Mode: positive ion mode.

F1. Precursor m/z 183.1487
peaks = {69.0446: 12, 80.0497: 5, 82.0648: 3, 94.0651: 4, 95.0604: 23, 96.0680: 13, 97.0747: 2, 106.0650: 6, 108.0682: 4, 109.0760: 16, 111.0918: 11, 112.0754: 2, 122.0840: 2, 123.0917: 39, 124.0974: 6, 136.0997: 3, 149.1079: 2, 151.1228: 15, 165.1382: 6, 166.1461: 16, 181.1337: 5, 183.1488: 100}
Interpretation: Composition C10H19N2O+; not identified further. Confidence 0.99. Retention 3.6 min.
Peak assignments: 69.0446 = C3H5N2+; 80.0497 = C5H6N+; 82.0648 = C5H8N+; 94.0651 = C6H8N+ (loss of C4H11NO); 95.0604 = C5H7N2+ (loss of C5H12O); 97.0747 = C5H9N2+ (loss of C5H10O); 106.0650 = C7H8N+ (loss of C3H11NO); 109.0760 = C6H9N2+ (loss of C4H10O); 111.0918 = C6H11N2+ (loss of C4H8O); 112.0754 = C6H10NO+ (loss of C4H9N); 123.0917 = C7H11N2+ (loss of C3H8O); 149.1079 = C9H13N2+ (loss of CH6O); 151.1228 = C9H15N2+ (loss of CH4O); 165.1382 = C10H17N2+ (loss of H2O); 183.1488 = C10H19N2O+ precursor

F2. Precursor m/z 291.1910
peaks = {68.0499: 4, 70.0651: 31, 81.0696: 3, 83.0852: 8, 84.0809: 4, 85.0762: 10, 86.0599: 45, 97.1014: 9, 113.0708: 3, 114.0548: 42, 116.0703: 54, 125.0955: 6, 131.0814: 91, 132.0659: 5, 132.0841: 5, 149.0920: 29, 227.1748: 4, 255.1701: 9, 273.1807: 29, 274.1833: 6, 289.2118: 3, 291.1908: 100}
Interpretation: Ion C13H27N2O5+, likely [M+H]+ of C13H26N2O5; structure open. Class: Carboxylic acids and derivatives. Confidence 0.97. Retention 3.6 min.
Chance of each structure for C13H26N2O5 [M+H]+: CCCCCC(O)CC(=O)N(O)CCCC(N)C(=O)O (in silico), p=16%; other, p=84%
Peak assignments: 70.0651 = C4H8N+; 83.0852 = C6H11+; 84.0809 = C5H10N+; 85.0762 = C4H9N2+; 86.0599 = C4H8NO+; 97.1014 = C7H13+; 114.0548 = C5H8NO2+; 116.0703 = C5H10NO2+; 125.0955 = C8H13O+; 131.0814 = C5H11N2O2+; 132.0659 = C5H10NO3+; 149.0920 = C5H13N2O3+; 255.1701 = C13H23N2O3+ (loss of 2 H2O); 273.1807 = C13H25N2O4+ (loss of H2O); 291.1908 = C13H27N2O5+ precursor

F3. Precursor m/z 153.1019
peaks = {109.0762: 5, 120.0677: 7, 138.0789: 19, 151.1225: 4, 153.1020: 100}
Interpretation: Ion C8H13N2O+, likely [M+H]+ of C8H12N2O; structure open. Confidence 0.96. Retention 3.6 min.
Chance of each structure for C8H12N2O [M+H]+: 2-isopropyl-3-methoxypyrazine, COc1nccnc1C(C)C, p=16%; 2-isopropyl-6-methoxypyrazine, COc1cncc(C(C)C)n1, p=7%; other, p=77%
Peak assignments: 109.0762 = C6H9N2+ (loss of C2H4O); 153.1020 = C8H13N2O+ precursor

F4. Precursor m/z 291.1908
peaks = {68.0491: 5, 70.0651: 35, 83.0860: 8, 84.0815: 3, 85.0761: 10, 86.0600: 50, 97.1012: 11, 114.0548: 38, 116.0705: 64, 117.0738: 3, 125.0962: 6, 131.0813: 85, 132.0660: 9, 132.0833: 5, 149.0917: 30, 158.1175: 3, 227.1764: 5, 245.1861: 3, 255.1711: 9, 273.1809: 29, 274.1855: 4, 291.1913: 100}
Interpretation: Ion C13H27N2O5+, likely [M+H]+ of C13H26N2O5; structure open. Class: Carboxylic acids and derivatives. Confidence 0.97. Retention 3.6 min.
Chance of each structure for C13H26N2O5 [M+H]+: CCCCCC(O)CC(=O)N(O)CCCC(N)C(=O)O (in silico), p=16%; other, p=84%
Peak assignments: 68.0491 = C4H6N+; 70.0651 = C4H8N+; 83.0860 = C6H11+; 85.0761 = C4H9N2+; 86.0600 = C4H8NO+; 97.1012 = C7H13+; 114.0548 = C5H8NO2+; 116.0705 = C5H10NO2+; 125.0962 = C8H13O+; 131.0813 = C5H11N2O2+; 132.0660 = C5H10NO3+; 149.0917 = C5H13N2O3+; 227.1764 = C12H23N2O2+ (loss of CH2O2 + H2O); 245.1861 = C12H25N2O3+ (loss of CH2O2); 255.1711 = C13H23N2O3+ (loss of 2 H2O); 273.1809 = C13H25N2O4+ (loss of H2O); 291.1913 = C13H27N2O5+ precursor

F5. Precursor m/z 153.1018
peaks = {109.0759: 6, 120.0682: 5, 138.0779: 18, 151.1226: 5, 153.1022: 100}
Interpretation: Ion C8H13N2O+, likely [M+H]+ of C8H12N2O; structure open. Confidence 0.96. Retention 3.6 min.
Chance of each structure for C8H12N2O [M+H]+: 2-isopropyl-3-methoxypyrazine, COc1nccnc1C(C)C, p=16%; 2-isopropyl-6-methoxypyrazine, COc1cncc(C(C)C)n1, p=7%; other, p=77%
Peak assignments: 109.0759 = C6H9N2+ (loss of C2H4O); 153.1022 = C8H13N2O+ precursor

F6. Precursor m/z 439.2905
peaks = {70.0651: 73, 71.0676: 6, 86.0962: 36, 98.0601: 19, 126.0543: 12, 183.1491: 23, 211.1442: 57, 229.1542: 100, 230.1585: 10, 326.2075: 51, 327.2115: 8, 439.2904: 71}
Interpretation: Ion C22H39N4O5+, likely [M+H]+ of C22H38N4O5; structure open. Class: Polypeptides. Confidence 0.99. Retention 3.7 min.
Chance of each structure for C22H38N4O5 [M+H]+: CC(C)CC(N)C(=O)N1CCCC1C(=O)N1CCCC1C(=O)NC(CC(C)C)C(=O)O, p=4%; CCC(C)C(NC(=O)C1CCCN1C(=O)C1CCCN1C(=O)C(N)CC(C)C)C(=O)O (in silico), p=4%; CCC(C)C(N)C(=O)N1CCCC1C(=O)N1CCCC1C(=O)NC(C(=O)O)C(C)CC (in silico), p=3%; CCC(C)C(N)C(=O)N1CCCC1C(=O)N1CCCC1C(=O)NC(CC(C)C)C(=O)O (in silico), p=3%; other, p=86%
Peak assignments: 70.0651 = C4H8N+; 86.0962 = C5H12N+; 98.0601 = C5H8NO+; 126.0543 = C6H8NO2+; 183.1491 = C10H19N2O+; 211.1442 = C11H19N2O2+; 229.1542 = C11H21N2O3+; 326.2075 = C16H28N3O4+; 439.2904 = C22H39N4O5+ precursor

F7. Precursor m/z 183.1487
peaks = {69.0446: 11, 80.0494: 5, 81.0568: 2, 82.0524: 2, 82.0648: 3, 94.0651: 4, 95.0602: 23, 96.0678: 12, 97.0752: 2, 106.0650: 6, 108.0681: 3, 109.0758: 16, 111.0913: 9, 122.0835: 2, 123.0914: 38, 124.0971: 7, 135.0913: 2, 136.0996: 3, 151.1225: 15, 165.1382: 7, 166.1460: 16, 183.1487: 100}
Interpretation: Composition C10H19N2O+; not identified further. Confidence 0.99. Retention 3.8 min.
Peak assignments: 69.0446 = C3H5N2+; 80.0494 = C5H6N+; 82.0648 = C5H8N+; 94.0651 = C6H8N+ (loss of C4H11NO); 95.0602 = C5H7N2+ (loss of C5H12O); 97.0752 = C5H9N2+ (loss of C5H10O); 106.0650 = C7H8N+ (loss of C3H11NO); 109.0758 = C6H9N2+ (loss of C4H10O); 111.0913 = C6H11N2+ (loss of C4H8O); 123.0914 = C7H11N2+ (loss of C3H8O); 135.0913 = C8H11N2+ (loss of C2H8O); 151.1225 = C9H15N2+ (loss of CH4O); 165.1382 = C10H17N2+ (loss of H2O); 183.1487 = C10H19N2O+ precursor

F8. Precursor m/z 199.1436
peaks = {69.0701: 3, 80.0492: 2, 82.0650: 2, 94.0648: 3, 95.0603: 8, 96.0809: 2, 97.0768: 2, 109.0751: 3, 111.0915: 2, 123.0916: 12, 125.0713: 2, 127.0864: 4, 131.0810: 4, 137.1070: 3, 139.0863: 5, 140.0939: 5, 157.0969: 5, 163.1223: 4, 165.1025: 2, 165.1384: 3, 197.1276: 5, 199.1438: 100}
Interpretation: Best ion formula, uncertain: C10H19N2O2+. Confidence 0.76. Retention 3.8 min.
Peak assignments: 69.0701 = C5H9+; 80.0492 = C5H6N+; 82.0650 = C5H8N+; 94.0648 = C6H8N+; 95.0603 = C5H7N2+; 96.0809 = C6H10N+; 97.0768 = C5H9N2+; 109.0751 = C6H9N2+ (loss of C4H10O2); 111.0915 = C6H11N2+ (loss of C4H8O2); 123.0916 = C7H11N2+ (loss of C3H8O2); 125.0713 = C6H9N2O+ (loss of C4H10O); 127.0864 = C6H11N2O+ (loss of C4H8O); 131.0810 = C5H11N2O2+ (loss of C5H8); 137.1070 = C8H13N2+ (loss of C2H6O2); 139.0863 = C7H11N2O+ (loss of C3H8O); 157.0969 = C7H13N2O2+ (loss of C3H6); 163.1223 = C10H15N2+ (loss of 2 H2O); 165.1025 = C9H13N2O+ (loss of CH6O); 199.1438 = C10H19N2O2+ precursor

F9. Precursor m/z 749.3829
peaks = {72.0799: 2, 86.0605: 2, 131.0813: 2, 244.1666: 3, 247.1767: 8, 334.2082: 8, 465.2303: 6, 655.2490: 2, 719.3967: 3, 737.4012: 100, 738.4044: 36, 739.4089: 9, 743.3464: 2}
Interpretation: Unassigned. Retention 3.8 min.

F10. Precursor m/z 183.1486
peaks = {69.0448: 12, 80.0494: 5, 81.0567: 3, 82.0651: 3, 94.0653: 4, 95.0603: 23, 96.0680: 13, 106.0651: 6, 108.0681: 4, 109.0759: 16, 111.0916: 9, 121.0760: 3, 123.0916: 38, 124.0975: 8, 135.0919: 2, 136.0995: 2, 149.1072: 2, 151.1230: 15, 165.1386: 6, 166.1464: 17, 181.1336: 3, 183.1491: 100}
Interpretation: Composition C10H19N2O+; not identified further. Confidence 0.99. Retention 3.8 min.
Peak assignments: 69.0448 = C3H5N2+; 80.0494 = C5H6N+; 82.0651 = C5H8N+; 94.0653 = C6H8N+ (loss of C4H11NO); 95.0603 = C5H7N2+ (loss of C5H12O); 106.0651 = C7H8N+ (loss of C3H11NO); 109.0759 = C6H9N2+ (loss of C4H10O); 111.0916 = C6H11N2+ (loss of C4H8O); 121.0760 = C7H9N2+ (loss of C3H10O); 123.0916 = C7H11N2+ (loss of C3H8O); 135.0919 = C8H11N2+ (loss of C2H8O); 149.1072 = C9H13N2+ (loss of CH6O); 151.1230 = C9H15N2+ (loss of CH4O); 165.1386 = C10H17N2+ (loss of H2O); 183.1491 = C10H19N2O+ precursor

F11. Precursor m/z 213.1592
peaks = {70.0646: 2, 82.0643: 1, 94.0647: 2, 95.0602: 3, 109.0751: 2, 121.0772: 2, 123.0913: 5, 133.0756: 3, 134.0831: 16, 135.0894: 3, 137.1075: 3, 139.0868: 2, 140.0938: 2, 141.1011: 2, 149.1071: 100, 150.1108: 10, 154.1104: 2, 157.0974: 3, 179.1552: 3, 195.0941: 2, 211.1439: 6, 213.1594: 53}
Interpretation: Ion C11H21N2O2+, likely [M+H]+ of C11H20N2O2; structure open. Confidence 0.91. Retention 3.8 min.
Peak assignments: 123.0913 = C7H11N2+ (loss of C4H10O2); 149.1071 = C9H13N2+ (loss of C2H8O2); 213.1594 = C11H21N2O2+ precursor

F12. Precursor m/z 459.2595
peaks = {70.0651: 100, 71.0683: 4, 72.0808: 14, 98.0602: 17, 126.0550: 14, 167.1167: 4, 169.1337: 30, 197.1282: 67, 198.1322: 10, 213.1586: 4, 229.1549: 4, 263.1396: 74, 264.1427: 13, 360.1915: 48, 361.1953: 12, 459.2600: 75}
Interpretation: Ion C24H35N4O5+, likely [M+H]+ of C24H34N4O5; structure open. Class: Polypeptides. Confidence 1.00. Retention 3.8 min.
Chance of each structure for C24H34N4O5 [M+H]+: CC(C)C(N)C(=O)N1CCCC1C(=O)N1CCCC1C(=O)NC(Cc1ccccc1)C(=O)O (in silico), p=22%; other, p=78%
Peak assignments: 70.0651 = C4H8N+; 72.0808 = C4H10N+; 98.0602 = C5H8NO+; 126.0550 = C6H8NO2+; 167.1167 = C9H15N2O+; 169.1337 = C9H17N2O+; 197.1282 = C10H17N2O2+; 263.1396 = C14H19N2O3+; 360.1915 = C19H26N3O4+ (loss of C5H9NO); 459.2600 = C24H35N4O5+ precursor

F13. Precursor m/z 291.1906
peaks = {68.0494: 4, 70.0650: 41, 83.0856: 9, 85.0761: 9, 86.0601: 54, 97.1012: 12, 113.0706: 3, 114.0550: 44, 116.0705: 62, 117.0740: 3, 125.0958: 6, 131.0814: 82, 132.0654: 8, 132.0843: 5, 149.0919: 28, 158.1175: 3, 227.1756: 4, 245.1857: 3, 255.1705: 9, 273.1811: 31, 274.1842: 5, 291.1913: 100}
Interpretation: Ion C13H27N2O5+, likely [M+H]+ of C13H26N2O5; structure open. Class: Carboxylic acids and derivatives. Confidence 0.97. Retention 3.8 min.
Chance of each structure for C13H26N2O5 [M+H]+: CCCCCC(O)CC(=O)N(O)CCCC(N)C(=O)O (in silico), p=16%; other, p=84%
Peak assignments: 68.0494 = C4H6N+; 70.0650 = C4H8N+; 83.0856 = C6H11+; 85.0761 = C4H9N2+; 86.0601 = C4H8NO+; 97.1012 = C7H13+; 114.0550 = C5H8NO2+; 116.0705 = C5H10NO2+; 125.0958 = C8H13O+; 131.0814 = C5H11N2O2+; 132.0654 = C5H10NO3+; 149.0919 = C5H13N2O3+; 227.1756 = C12H23N2O2+ (loss of CH2O2 + H2O); 255.1705 = C13H23N2O3+ (loss of 2 H2O); 273.1811 = C13H25N2O4+ (loss of H2O); 291.1913 = C13H27N2O5+ precursor

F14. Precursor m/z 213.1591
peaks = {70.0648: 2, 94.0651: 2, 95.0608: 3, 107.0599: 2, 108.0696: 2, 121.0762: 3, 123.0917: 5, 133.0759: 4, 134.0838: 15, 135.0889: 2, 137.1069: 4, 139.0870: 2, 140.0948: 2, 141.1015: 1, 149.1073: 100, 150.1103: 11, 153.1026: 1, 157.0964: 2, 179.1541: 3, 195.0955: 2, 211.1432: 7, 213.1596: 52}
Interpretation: Ion C11H21N2O2+, likely [M+H]+ of C11H20N2O2; structure open. Confidence 0.91. Retention 3.8 min.
Peak assignments: 123.0917 = C7H11N2+ (loss of C4H10O2); 137.1069 = C8H13N2+ (loss of C3H8O2); 149.1073 = C9H13N2+ (loss of C2H8O2); 213.1596 = C11H21N2O2+ precursor

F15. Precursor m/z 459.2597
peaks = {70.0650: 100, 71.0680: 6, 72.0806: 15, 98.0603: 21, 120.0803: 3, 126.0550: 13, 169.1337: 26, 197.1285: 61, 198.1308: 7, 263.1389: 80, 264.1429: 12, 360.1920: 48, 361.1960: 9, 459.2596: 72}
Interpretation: Ion C24H35N4O5+, likely [M+H]+ of C24H34N4O5; structure open. Class: Polypeptides. Confidence 1.00. Retention 3.8 min.
Chance of each structure for C24H34N4O5 [M+H]+: CC(C)C(N)C(=O)N1CCCC1C(=O)N1CCCC1C(=O)NC(Cc1ccccc1)C(=O)O (in silico), p=22%; other, p=78%
Peak assignments: 70.0650 = C4H8N+; 72.0806 = C4H10N+; 98.0603 = C5H8NO+; 126.0550 = C6H8NO2+; 169.1337 = C9H17N2O+; 197.1285 = C10H17N2O2+; 263.1389 = C14H19N2O3+; 360.1920 = C19H26N3O4+ (loss of C5H9NO); 459.2596 = C24H35N4O5+ precursor

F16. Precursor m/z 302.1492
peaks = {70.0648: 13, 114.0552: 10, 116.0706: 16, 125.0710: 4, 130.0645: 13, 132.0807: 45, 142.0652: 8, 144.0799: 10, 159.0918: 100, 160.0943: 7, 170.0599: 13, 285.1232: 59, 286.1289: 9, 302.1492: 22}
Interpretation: Formula C16H19N3O3, ion [M+H]+. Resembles trp-pro (NC(Cc1c[nH]c2ccccc12)C(=O)N1CCCC1C(=O)O) but not peak for peak; possibly an isomer. Compound class: Organic acids and derivatives / Carboxylic acids and derivatives. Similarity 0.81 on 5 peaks. Retention 3.8 min.
Peak assignments: 132.0807 = C9H10N+; 144.0799 = C10H10N+; 159.0918 = C10H11N2+; 170.0599 = C11H8NO+; 285.1232 = C16H17N2O3+ (loss of NH3); 302.1492 = C16H20N3O3+ precursor

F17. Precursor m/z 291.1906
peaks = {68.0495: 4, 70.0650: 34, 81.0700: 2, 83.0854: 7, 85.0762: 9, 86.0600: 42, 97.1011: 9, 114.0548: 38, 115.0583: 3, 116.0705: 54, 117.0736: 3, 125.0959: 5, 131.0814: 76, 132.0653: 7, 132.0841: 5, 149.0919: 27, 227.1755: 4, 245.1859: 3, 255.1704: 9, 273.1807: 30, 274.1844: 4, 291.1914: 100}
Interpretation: Ion C13H27N2O5+, likely [M+H]+ of C13H26N2O5; structure open. Confidence 0.97. Retention 3.9 min.
Chance of each structure for C13H26N2O5 [M+H]+: CCCCCC(O)CC(=O)N(O)CCCC(N)C(=O)O (in silico), p=16%; other, p=84%
Peak assignments: 68.0495 = C4H6N+; 70.0650 = C4H8N+; 83.0854 = C6H11+; 85.0762 = C4H9N2+; 86.0600 = C4H8NO+; 97.1011 = C7H13+; 114.0548 = C5H8NO2+; 116.0705 = C5H10NO2+; 125.0959 = C8H13O+; 131.0814 = C5H11N2O2+; 132.0653 = C5H10NO3+; 149.0919 = C5H13N2O3+; 227.1755 = C12H23N2O2+ (loss of CH2O2 + H2O); 255.1704 = C13H23N2O3+ (loss of 2 H2O); 273.1807 = C13H25N2O4+ (loss of H2O); 291.1914 = C13H27N2O5+ precursor

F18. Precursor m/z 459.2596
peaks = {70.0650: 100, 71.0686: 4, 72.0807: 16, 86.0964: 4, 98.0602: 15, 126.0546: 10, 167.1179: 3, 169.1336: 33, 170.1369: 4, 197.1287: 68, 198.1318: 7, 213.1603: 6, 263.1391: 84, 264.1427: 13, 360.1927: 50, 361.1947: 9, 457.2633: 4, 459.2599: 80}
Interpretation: Ion C24H35N4O5+, likely [M+H]+ of C24H34N4O5; structure open. Class: Polypeptides. Confidence 1.00. Retention 3.9 min.
Chance of each structure for C24H34N4O5 [M+H]+: CC(C)C(N)C(=O)N1CCCC1C(=O)N1CCCC1C(=O)NC(Cc1ccccc1)C(=O)O (in silico), p=22%; other, p=78%
Peak assignments: 70.0650 = C4H8N+; 72.0807 = C4H10N+; 98.0602 = C5H8NO+; 126.0546 = C6H8NO2+; 169.1336 = C9H17N2O+; 197.1287 = C10H17N2O2+; 213.1603 = C11H21N2O2+; 263.1391 = C14H19N2O3+; 360.1927 = C19H26N3O4+ (loss of C5H9NO); 459.2599 = C24H35N4O5+ precursor

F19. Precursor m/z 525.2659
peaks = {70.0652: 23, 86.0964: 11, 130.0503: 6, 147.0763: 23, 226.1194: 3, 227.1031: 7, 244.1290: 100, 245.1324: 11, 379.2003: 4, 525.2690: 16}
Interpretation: Ion C23H37N6O8+, likely [M+H]+ of C23H36N6O8; structure open. Class: Polypeptides. Confidence 0.93. Retention 3.9 min.
Chance of each structure for C23H36N6O8 [M+H]+: CC(C)CC(NC(=O)CNC(=O)C1CCC(=O)N1)C(=O)N1CCCC1C(=O)NC(CCC(N)=O)C(=O)O (in silico), p=9%; CCC(C)C(NC(=O)CNC(=O)C1CCC(=O)N1)C(=O)N1CCCC1C(=O)NC(CCC(N)=O)C(=O)O (in silico), p=4%; other, p=87%
Peak assignments: 70.0652 = C4H8N+; 86.0964 = C5H12N+; 130.0503 = C5H8NO3+; 147.0763 = C5H11N2O3+; 244.1290 = C10H18N3O4+; 525.2690 = C23H37N6O8+ precursor

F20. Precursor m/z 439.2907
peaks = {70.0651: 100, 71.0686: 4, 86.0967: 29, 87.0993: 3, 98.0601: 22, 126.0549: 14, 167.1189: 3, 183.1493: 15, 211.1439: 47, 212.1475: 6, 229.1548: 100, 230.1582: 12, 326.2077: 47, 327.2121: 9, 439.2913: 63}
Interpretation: Ion C22H39N4O5+, likely [M+H]+ of C22H38N4O5; structure open. Class: Polypeptides. Confidence 0.99. Retention 3.9 min.
Chance of each structure for C22H38N4O5 [M+H]+: CC(C)CC(N)C(=O)N1CCCC1C(=O)N1CCCC1C(=O)NC(CC(C)C)C(=O)O, p=4%; CCC(C)C(NC(=O)C1CCCN1C(=O)C1CCCN1C(=O)C(N)CC(C)C)C(=O)O (in silico), p=4%; CCC(C)C(N)C(=O)N1CCCC1C(=O)N1CCCC1C(=O)NC(C(=O)O)C(C)CC (in silico), p=3%; CCC(C)C(N)C(=O)N1CCCC1C(=O)N1CCCC1C(=O)NC(CC(C)C)C(=O)O (in silico), p=3%; other, p=86%
Peak assignments: 70.0651 = C4H8N+; 86.0967 = C5H12N+; 98.0601 = C5H8NO+; 126.0549 = C6H8NO2+; 183.1493 = C10H19N2O+; 211.1439 = C11H19N2O2+; 229.1548 = C11H21N2O3+; 326.2077 = C16H28N3O4+; 439.2913 = C22H39N4O5+ precursor

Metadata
Sample origin: Burkholderia cenocepacia
Instrument: impact II
Method: positive mode, impact II
Extract: C18 SPE
Medium: M9 minimal medium
Strain: K56-2
Genotype: wild type
Study: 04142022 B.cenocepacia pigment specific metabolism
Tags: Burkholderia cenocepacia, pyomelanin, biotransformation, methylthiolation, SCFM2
